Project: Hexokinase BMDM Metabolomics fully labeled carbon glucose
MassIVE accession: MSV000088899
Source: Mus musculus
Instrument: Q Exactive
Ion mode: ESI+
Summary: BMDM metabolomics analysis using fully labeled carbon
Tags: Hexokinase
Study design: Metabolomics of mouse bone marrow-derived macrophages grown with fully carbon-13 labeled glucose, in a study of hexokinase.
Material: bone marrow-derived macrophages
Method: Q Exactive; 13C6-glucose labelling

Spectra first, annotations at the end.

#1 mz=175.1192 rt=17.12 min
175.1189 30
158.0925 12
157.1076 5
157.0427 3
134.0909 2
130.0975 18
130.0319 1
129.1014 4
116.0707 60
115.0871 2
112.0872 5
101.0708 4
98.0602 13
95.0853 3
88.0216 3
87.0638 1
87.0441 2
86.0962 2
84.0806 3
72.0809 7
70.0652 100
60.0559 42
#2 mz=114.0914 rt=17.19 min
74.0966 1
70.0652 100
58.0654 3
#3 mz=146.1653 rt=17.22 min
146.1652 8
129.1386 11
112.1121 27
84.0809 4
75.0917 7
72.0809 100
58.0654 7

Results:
1 (175.1192): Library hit: Arginine; C6H14N4O2; [M+H]+; N=C(N)NCCCC(N)C(=O)O. Belongs to Organic acids and derivatives / Carboxylic acids and derivatives.
Assigned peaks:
  m/z 175.1189 C6H15N4O2+ precursor
  m/z 158.0925 C6H12N3O2+ (loss of NH3)
  m/z 157.1076 C6H13N4O+ (loss of H2O)
  m/z 130.0975 C5H12N3O+ (loss of CH3NO)
  m/z 116.0707 C5H10NO2+ (piece *CCCC(N)C(=O)O)
  m/z 115.0871 C5H11N2O+ (loss of CH4N2O)
  m/z 112.0872 C5H10N3+ (loss of CH5NO2)
  m/z 98.0602 C5H8NO+ (loss of CH7N3O)
  m/z 72.0809 C4H10N+ (loss of C2H5N3O2)
  m/z 70.0652 C4H8N+ (loss of C2H7N3O2)
2 (114.0914): Ion C6H12NO+, likely [M+H]+ of C6H11NO; structure open. (p = 0.98).
Assigned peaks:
  m/z 70.0652 C4H8N+ (loss of C2H4O)
Ranked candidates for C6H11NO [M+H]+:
  0.14 2,4,5-trimethyl-2,5-dihydro-1,3-oxazole, CC1=NC(C)OC1C
  0.86 other
3 (146.1653): [M+H]+, C7H19N3, NCCCCNCCCN, spermidine [level 2]. Compound class: Organic nitrogen compounds / Organonitrogen compounds.
Assigned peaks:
  m/z 146.1652 C7H20N3+ precursor
  m/z 129.1386 C7H17N2+ (loss of NH3)
  m/z 75.0917 C3H11N2+ (loss of C4H9N)
  m/z 72.0809 C4H10N+ (piece *CCCCN)
  m/z 58.0654 C3H8N+ (loss of C4H12N2)
